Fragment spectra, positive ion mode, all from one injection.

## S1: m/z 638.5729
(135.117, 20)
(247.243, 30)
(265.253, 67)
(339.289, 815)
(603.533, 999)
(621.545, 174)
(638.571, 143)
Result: Fragments are those of a diacylglycerol. Mass fits DG 18:1_18:1, C39H72O5, as [M+NH4]+. Retention 479 s.
Fragment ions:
m/z 265.253 C18H33O+
m/z 339.289 C21H39O3+
m/z 603.533 C39H71O4+ (loss of H2O + NH3)
m/z 621.545 C39H73O5+ (loss of NH3)
m/z 638.571 C39H76NO5+ (precursor)

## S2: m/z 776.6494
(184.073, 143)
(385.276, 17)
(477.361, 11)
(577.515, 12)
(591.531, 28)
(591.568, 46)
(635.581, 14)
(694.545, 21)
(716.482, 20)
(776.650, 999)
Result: Lipid: PC O-36:0 (C44H90NO7P, [M+H]+). Sum composition; the individual chains are not resolved. Retention 480 s.
Fragment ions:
m/z 184.073 C5H15NO4P+
m/z 385.276 C25H37O3+
m/z 591.568 C39H75O3+
m/z 776.650 C44H91NO7P+ (precursor)

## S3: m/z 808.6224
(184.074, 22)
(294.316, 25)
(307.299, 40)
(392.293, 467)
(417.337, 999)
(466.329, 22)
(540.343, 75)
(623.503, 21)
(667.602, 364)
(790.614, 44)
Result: Likely formula C47H86NO7P ([M+H]+, ion C47H87NO7P+). Class: Glycerophospholipids. Estimated probability 0.99. Retention 480 s.
Fragment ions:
m/z 307.299 C21H39O+
m/z 417.337 C27H45O3+
m/z 540.343 C29H51NO6P+
m/z 667.602 C45H79O3+
m/z 790.614 C47H85NO6P+ (loss of H2O)

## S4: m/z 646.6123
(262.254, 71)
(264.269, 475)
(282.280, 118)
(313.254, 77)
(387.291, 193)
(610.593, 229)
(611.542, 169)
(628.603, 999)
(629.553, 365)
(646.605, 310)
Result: Cer 18:1;O2/24:2, C42H79NO3, [M+H]+; ceramide by its class-specific fragments. Double-bond positions are not determined. Retention 483 s.
Fragment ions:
m/z 262.254 C18H32N+
m/z 264.269 C18H34N+
m/z 282.280 C18H36NO+
m/z 313.254 C22H33O+
m/z 610.593 C42H76NO+ (loss of 2 H2O)
m/z 628.603 C42H78NO2+ (loss of H2O)

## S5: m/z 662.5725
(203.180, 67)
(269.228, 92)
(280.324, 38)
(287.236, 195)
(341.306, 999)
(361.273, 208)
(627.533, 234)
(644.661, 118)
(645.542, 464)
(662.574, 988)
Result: Level 3: DG 18:0_20:4 | C41H72O5 | [M+NH4]+. Chain lengths come from the fragments; sn-positions and double-bond positions are open. Retention 486 s.
Fragment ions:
m/z 203.180 C15H23+
m/z 287.236 C20H31O+
m/z 341.306 C21H41O3+
m/z 361.273 C23H37O3+
m/z 627.533 C41H71O4+ (loss of H2O + NH3)
m/z 645.542 C41H73O5+ (loss of NH3)
m/z 662.574 C41H76NO5+ (precursor)

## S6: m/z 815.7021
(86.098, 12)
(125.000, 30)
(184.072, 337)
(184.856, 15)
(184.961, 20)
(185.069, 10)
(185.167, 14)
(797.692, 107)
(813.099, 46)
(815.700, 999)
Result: Level 3: SM 42:1;O2 | C47H95N2O6P | [M+H]+. Only the total of carbons and double bonds is known. Retention 487 s.
Fragment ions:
m/z 125.000 C2H6O4P+
m/z 184.072 C5H15NO4P+
m/z 797.692 C47H94N2O5P+ (loss of H2O)
m/z 815.700 C47H96N2O6P+ (precursor)

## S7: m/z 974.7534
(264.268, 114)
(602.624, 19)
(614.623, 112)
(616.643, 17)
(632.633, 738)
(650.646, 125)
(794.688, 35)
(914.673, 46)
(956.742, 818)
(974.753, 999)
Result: Likely formula C54H103NO13 ([M+H]+, ion C54H104NO13+). Class: Sphingolipids. Estimated probability 1.00. Retention 487 s.
Fragment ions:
m/z 264.268 C18H34N+
m/z 614.623 C42H80NO+
m/z 632.633 C42H82NO2+
m/z 650.646 C42H84NO3+
m/z 794.688 C48H92NO7+
m/z 956.742 C54H102NO12+ (loss of H2O)
m/z 974.753 C54H104NO13+ (precursor)

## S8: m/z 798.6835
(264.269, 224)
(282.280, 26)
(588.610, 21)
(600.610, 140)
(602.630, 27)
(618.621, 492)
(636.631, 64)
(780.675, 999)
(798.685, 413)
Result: Likely formula C47H91NO8 ([M+H]+, ion C47H92NO8+). Class: Sphingolipids. Estimated probability 1.00. Retention 488 s.
Fragment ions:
m/z 264.269 C18H34N+
m/z 600.610 C41H78NO+
m/z 618.621 C41H80NO2+
m/z 636.631 C41H82NO3+
m/z 780.675 C47H90NO7+ (loss of H2O)
m/z 798.685 C47H92NO8+ (precursor)

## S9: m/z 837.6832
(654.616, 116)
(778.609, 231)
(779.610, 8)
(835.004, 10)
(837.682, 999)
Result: [M+Na]+ of SM 42:1;O2, C47H95N2O6P. Estimated probability 0.94. Retention 489 s.
Fragment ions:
m/z 778.609 C44H86NNaO6P+ (loss of C3H9N)
m/z 837.682 C47H95N2NaO6P+ (precursor)

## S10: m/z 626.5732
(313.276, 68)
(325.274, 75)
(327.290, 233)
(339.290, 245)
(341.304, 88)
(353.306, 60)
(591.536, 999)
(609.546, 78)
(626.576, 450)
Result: diacylglycerol; DG 35:1; C38H72O5; [M+NH4]+. Sum composition; the individual chains are not resolved. Retention 494 s.
Fragment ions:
m/z 313.276 C19H37O3+
m/z 325.274 C20H37O3+
m/z 327.290 C20H39O3+
m/z 339.290 C21H39O3+
m/z 341.304 C21H41O3+
m/z 353.306 C22H41O3+
m/z 591.536 C38H71O4+ (loss of H2O + NH3)
m/z 609.546 C38H73O5+ (loss of NH3)
m/z 626.576 C38H76NO5+ (precursor)

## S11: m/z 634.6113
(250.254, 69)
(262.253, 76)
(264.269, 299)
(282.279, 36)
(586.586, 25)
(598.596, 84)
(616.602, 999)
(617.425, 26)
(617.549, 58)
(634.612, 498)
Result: Likely formula C41H79NO3 ([M+H]+, ion C41H80NO3+). Estimated probability 0.96. Retention 497 s.
Fragment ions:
m/z 250.254 C17H32N+
m/z 262.253 C18H32N+
m/z 264.269 C18H34N+
m/z 616.602 C41H78NO2+ (loss of H2O)
m/z 634.612 C41H80NO3+ (precursor)

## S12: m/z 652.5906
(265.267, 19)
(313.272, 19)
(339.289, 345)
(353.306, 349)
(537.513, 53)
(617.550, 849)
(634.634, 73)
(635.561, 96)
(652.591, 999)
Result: diacylglycerol; DG 18:1_19:1; C40H74O5; [M+NH4]+. Double-bond positions are not determined. Retention 497 s.
Fragment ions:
m/z 339.289 C21H39O3+
m/z 353.306 C22H41O3+
m/z 617.550 C40H73O4+ (loss of H2O + NH3)
m/z 635.561 C40H75O5+ (loss of NH3)
m/z 652.591 C40H78NO5+ (precursor)

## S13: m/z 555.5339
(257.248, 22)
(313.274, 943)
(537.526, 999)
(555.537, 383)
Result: Ion formula C35H71O4+; adduct and structure open. Class: Glycerolipids. Estimated probability 1.00. Retention 499 s.
Fragment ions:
m/z 313.274 C19H37O3+
m/z 537.526 C35H69O3+ (loss of H2O)
m/z 555.537 C35H71O4+ (precursor)

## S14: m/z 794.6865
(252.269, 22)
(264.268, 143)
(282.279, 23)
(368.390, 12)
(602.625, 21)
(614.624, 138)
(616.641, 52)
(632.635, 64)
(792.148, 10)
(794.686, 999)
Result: Likely formula C48H93NO8 ([M+H-H2O]+, ion C48H92NO7+). Estimated probability 0.99. Retention 500 s.
Fragment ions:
m/z 252.269 C17H34N+
m/z 264.268 C18H34N+
m/z 282.279 C18H36NO+
m/z 368.390 C24H50NO+
m/z 602.625 C41H80NO+
m/z 614.624 C42H80NO+
m/z 616.641 C42H82NO+
m/z 632.635 C42H82NO2+
m/z 794.686 C48H92NO7+ (precursor)

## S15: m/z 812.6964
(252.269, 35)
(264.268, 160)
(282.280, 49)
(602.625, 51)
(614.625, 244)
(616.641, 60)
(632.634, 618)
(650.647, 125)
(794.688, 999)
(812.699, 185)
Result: Likely formula C48H93NO8 ([M+H]+, ion C48H94NO8+). Class: Sphingolipids. Estimated probability 1.00. Retention 500 s.
Fragment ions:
m/z 264.268 C18H34N+
m/z 282.280 C18H36NO+
m/z 602.625 C41H80NO+
m/z 614.625 C42H80NO+
m/z 616.641 C42H82NO+
m/z 632.634 C42H82NO2+
m/z 650.647 C42H84NO3+
m/z 794.688 C48H92NO7+ (loss of H2O)
m/z 812.699 C48H94NO8+ (precursor)

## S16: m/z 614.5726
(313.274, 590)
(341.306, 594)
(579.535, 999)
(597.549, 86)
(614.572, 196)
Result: Level 3: DG 16:0_18:0 | C37H72O5 | [M+NH4]+. The spectrum gives chain length, not branching or attachment site. Retention 502 s.
Fragment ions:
m/z 313.274 C19H37O3+
m/z 341.306 C21H41O3+
m/z 579.535 C37H71O4+ (loss of H2O + NH3)
m/z 614.572 C37H76NO5+ (precursor)

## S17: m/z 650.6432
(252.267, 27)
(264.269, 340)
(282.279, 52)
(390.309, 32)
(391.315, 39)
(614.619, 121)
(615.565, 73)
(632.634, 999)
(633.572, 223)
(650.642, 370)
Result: [M+H]+ of Cer 18:1;O2/24:0, C42H83NO3 (rule-based lipid annotation). Double-bond positions are not determined. Retention 502 s.
Fragment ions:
m/z 264.269 C18H34N+
m/z 282.279 C18H36NO+
m/z 632.634 C42H82NO2+ (loss of H2O)
m/z 650.642 C42H84NO3+ (precursor)

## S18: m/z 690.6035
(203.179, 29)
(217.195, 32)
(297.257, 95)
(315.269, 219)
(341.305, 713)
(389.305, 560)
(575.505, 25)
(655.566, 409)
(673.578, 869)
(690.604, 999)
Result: [M+NH4]+ of DG 18:0_22:4, C43H76O5 (rule-based lipid annotation). Retention 502 s.
Fragment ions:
m/z 297.257 C22H33+
m/z 315.269 C22H35O+
m/z 341.305 C21H41O3+
m/z 389.305 C25H41O3+
m/z 655.566 C43H75O4+ (loss of H2O + NH3)
m/z 673.578 C43H77O5+ (loss of NH3)
m/z 690.604 C43H80NO5+ (precursor)

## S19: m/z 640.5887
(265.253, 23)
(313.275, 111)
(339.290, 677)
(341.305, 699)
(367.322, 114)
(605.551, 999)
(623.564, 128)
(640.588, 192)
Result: DG 18:0_18:1, C39H74O5, [M+NH4]+; diacylglycerol by its class-specific fragments. Retention 504 s.
Fragment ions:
m/z 313.275 C19H37O3+
m/z 339.290 C21H39O3+
m/z 341.305 C21H41O3+
m/z 367.322 C23H43O3+
m/z 605.551 C39H73O4+ (loss of H2O + NH3)
m/z 623.564 C39H75O5+ (loss of NH3)
m/z 640.588 C39H78NO5+ (precursor)

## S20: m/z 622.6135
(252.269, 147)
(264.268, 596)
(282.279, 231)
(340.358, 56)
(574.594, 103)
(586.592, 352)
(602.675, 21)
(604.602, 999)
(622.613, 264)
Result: ceramide; Cer 18:1;O2/22:0; C40H79NO3; [M+H]+. Retention 506 s.
Fragment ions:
m/z 252.269 C17H34N+
m/z 264.268 C18H34N+
m/z 282.279 C18H36NO+
m/z 340.358 C22H46NO+
m/z 574.594 C39H76NO+ (loss of CH4O2)
m/z 586.592 C40H76NO+ (loss of 2 H2O)
m/z 604.602 C40H78NO2+ (loss of H2O)
m/z 622.613 C40H80NO3+ (precursor)

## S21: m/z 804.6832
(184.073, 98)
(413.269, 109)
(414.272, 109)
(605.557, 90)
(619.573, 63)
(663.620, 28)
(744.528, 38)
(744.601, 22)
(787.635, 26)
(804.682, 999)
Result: Level 3: PC O-38:0 | C46H94NO7P | [M+H]+. Retention 507 s.
Fragment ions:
m/z 184.073 C5H15NO4P+
m/z 804.682 C46H95NO7P+ (precursor)

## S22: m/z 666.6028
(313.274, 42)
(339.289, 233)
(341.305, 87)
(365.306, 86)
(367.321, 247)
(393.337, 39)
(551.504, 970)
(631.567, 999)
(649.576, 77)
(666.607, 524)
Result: Level 3: DG 38:2 | C41H76O5 | [M+NH4]+. Only the total of carbons and double bonds is known. Retention 511 s.
Fragment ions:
m/z 313.274 C19H37O3+
m/z 339.289 C21H39O3+
m/z 341.305 C21H41O3+
m/z 365.306 C23H41O3+
m/z 367.321 C23H43O3+
m/z 551.504 C35H67O4+
m/z 631.567 C41H75O4+ (loss of H2O + NH3)
m/z 649.576 C41H77O5+ (loss of NH3)
m/z 666.607 C41H80NO5+ (precursor)

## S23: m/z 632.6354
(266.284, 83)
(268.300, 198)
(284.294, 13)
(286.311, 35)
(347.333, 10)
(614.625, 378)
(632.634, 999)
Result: Ion formula C42H82NO2+; adduct and structure open. Estimated probability 1.00. Retention 514 s.
Fragment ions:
m/z 266.284 C18H36N+
m/z 268.300 C18H38N+
m/z 286.311 C18H40NO+
m/z 614.625 C42H80NO+ (loss of H2O)
m/z 632.634 C42H82NO2+ (precursor)

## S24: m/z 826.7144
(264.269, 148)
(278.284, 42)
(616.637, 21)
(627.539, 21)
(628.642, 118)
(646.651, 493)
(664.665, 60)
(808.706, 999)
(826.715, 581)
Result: Likely formula C49H95NO8 ([M+H]+, ion C49H96NO8+). Estimated probability 0.99. Retention 515 s.
Fragment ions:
m/z 264.269 C18H34N+
m/z 278.284 C19H36N+
m/z 628.642 C43H82NO+
m/z 646.651 C43H84NO2+
m/z 808.706 C49H94NO7+ (loss of H2O)
m/z 826.715 C49H96NO8+ (precursor)

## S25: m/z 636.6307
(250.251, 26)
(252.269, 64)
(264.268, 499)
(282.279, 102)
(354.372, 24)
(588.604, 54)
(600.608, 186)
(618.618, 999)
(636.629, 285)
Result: Cer 18:1;O2/23:0, C41H81NO3, [M+H]+; ceramide by its class-specific fragments. Retention 519 s.
Fragment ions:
m/z 252.269 C17H34N+
m/z 264.268 C18H34N+
m/z 282.279 C18H36NO+
m/z 600.608 C41H78NO+ (loss of 2 H2O)
m/z 618.618 C41H80NO2+ (loss of H2O)
m/z 636.629 C41H82NO3+ (precursor)

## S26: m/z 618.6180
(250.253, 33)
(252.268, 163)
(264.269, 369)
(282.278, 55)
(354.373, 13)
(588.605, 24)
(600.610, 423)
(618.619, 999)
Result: Ion formula C41H80NO2+; adduct and structure open. Class: Sphingolipids. Estimated probability 1.00. Retention 521 s.
Fragment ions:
m/z 250.253 C17H32N+
m/z 252.268 C17H34N+
m/z 264.269 C18H34N+
m/z 282.278 C18H36NO+
m/z 588.605 C40H78NO+ (loss of CH2O)
m/z 600.610 C41H78NO+ (loss of H2O)
m/z 618.619 C41H80NO2+ (precursor)

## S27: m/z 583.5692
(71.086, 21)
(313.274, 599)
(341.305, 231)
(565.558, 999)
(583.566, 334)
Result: Ion formula C37H75O4+; adduct and structure open. Class: Glycerolipids. Estimated probability 1.00. Retention 529 s.
Fragment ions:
m/z 313.274 C19H37O3+
m/z 341.305 C21H41O3+
m/z 565.558 C37H73O3+ (loss of H2O)
m/z 583.566 C37H75O4+ (precursor)

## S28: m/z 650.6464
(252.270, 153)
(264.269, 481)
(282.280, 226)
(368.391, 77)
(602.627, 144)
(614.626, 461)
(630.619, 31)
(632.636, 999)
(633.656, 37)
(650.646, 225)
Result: Fragments are those of a ceramide. Mass fits Cer 18:1;O2/24:0, C42H83NO3, as [M+H]+. Double-bond positions are not determined. Retention 532 s.
Fragment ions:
m/z 252.270 C17H34N+
m/z 264.269 C18H34N+
m/z 282.280 C18H36NO+
m/z 368.391 C24H50NO+
m/z 602.627 C41H80NO+ (loss of CH4O2)
m/z 614.626 C42H80NO+ (loss of 2 H2O)
m/z 632.636 C42H82NO2+ (loss of H2O)
m/z 650.646 C42H84NO3+ (precursor)

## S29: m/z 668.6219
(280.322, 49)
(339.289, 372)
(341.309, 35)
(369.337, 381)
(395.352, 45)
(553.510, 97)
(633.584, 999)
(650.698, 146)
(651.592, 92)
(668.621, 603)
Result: diacylglycerol; DG 18:1_20:0; C41H78O5; [M+NH4]+. Double-bond positions are not determined. Retention 532 s.
Fragment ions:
m/z 339.289 C21H39O3+
m/z 369.337 C23H45O3+
m/z 395.352 C25H47O3+
m/z 633.584 C41H77O4+ (loss of H2O + NH3)
m/z 651.592 C41H79O5+ (loss of NH3)
m/z 668.621 C41H82NO5+ (precursor)

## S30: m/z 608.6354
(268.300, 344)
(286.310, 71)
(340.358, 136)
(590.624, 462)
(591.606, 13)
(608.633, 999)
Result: Likely formula C40H81NO2 ([M+H]+, ion C40H82NO2+). Class: Fatty Acyls. Estimated probability 1.00. Retention 533 s.
Structure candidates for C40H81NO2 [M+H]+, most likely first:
N-[(2S,3R)-3-hydroxyoctadecan-2-yl]docosanamide, CCCCCCCCCCCCCCCCCCCCCC(=O)NC(C)C(O)CCCCCCCCCCCCCCC (30%)
CCCCCCCCCCCCCCCCCCCCCC(=O)NC(CO)CCCCCCCCCCCCCCCC (in silico) (5%)
other (65%)
Fragment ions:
m/z 268.300 C18H38N+
m/z 286.310 C18H40NO+
m/z 340.358 C22H46NO+
m/z 590.624 C40H80NO+ (loss of H2O)
m/z 608.633 C40H82NO2+ (precursor)

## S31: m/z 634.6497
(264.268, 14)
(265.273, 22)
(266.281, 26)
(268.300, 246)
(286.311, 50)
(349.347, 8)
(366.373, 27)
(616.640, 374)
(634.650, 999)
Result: Ion formula C42H84NO2+; adduct and structure open. Estimated probability 1.00. Retention 536 s.
Fragment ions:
m/z 268.300 C18H38N+
m/z 286.311 C18H40NO+
m/z 366.373 C24H48NO+
m/z 616.640 C42H82NO+ (loss of H2O)
m/z 634.650 C42H84NO2+ (precursor)

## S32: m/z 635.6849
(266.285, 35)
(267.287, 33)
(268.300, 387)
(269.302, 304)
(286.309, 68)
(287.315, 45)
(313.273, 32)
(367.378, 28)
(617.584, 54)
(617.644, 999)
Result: Unknown. Retention 536 s.

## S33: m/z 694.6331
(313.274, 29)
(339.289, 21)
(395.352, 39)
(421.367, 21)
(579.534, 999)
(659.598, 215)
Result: Likely formula C43H80O5 ([M+NH4]+, ion C43H84NO5+). Class: Glycerolipids. Estimated probability 0.97. Retention 537 s.
Fragment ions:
m/z 579.534 C37H71O4+
m/z 659.598 C43H79O4+ (loss of H2O + NH3)

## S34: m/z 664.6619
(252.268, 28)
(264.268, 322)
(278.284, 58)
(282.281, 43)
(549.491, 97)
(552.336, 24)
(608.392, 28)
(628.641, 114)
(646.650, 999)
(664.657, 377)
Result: Head-group and chain ions give ceramide: Cer 18:1;O2/25:0, C43H85NO3, [M+H]+. Retention 546 s.
Fragment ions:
m/z 264.268 C18H34N+
m/z 278.284 C19H36N+
m/z 628.641 C43H82NO+ (loss of 2 H2O)
m/z 646.650 C43H84NO2+ (loss of H2O)
m/z 664.657 C43H86NO3+ (precursor)

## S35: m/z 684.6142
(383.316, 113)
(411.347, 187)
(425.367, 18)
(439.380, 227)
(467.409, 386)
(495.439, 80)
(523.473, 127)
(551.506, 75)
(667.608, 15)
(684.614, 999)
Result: triacylglycerol; TG 38:0; C41H78O6; [M+NH4]+. Retention 546 s.
Fragment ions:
m/z 383.316 C23H43O4+
m/z 411.347 C25H47O4+
m/z 439.380 C27H51O4+
m/z 467.409 C29H55O4+
m/z 495.439 C31H59O4+
m/z 523.473 C33H63O4+
m/z 684.614 C41H82NO6+ (precursor)

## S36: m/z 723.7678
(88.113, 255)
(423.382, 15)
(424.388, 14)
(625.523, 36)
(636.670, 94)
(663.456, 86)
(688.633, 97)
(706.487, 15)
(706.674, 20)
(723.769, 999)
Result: No confident match or formula. Retention 560 s.

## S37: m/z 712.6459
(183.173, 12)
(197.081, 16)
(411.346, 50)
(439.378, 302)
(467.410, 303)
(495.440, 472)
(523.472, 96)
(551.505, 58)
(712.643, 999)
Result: Level 3: TG 40:0 | C43H82O6 | [M+NH4]+. Retention 566 s.
Fragment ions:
m/z 411.346 C25H47O4+
m/z 439.378 C27H51O4+
m/z 467.410 C29H55O4+
m/z 495.440 C31H59O4+
m/z 523.472 C33H63O4+
m/z 551.505 C35H67O4+
m/z 712.643 C43H86NO6+ (precursor)

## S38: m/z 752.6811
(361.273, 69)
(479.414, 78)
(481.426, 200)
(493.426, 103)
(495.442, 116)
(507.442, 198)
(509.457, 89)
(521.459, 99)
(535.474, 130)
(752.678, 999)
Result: Level 3: TG 43:1 | C46H86O6 | [M+NH4]+. Only the total of carbons and double bonds is known. Retention 577 s.
Fragment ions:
m/z 361.273 C23H37O3+
m/z 481.426 C30H57O4+
m/z 493.426 C31H57O4+
m/z 495.442 C31H59O4+
m/z 507.442 C32H59O4+
m/z 509.457 C32H61O4+
m/z 521.459 C33H61O4+
m/z 535.474 C34H63O4+
m/z 752.678 C46H90NO6+ (precursor)

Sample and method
Source: Mus musculus
Method: QTOF positive mode
Material: macrophages
Genotype: wild type
Treatment: adipocyte conditioned medium, palmitate + oleate
Data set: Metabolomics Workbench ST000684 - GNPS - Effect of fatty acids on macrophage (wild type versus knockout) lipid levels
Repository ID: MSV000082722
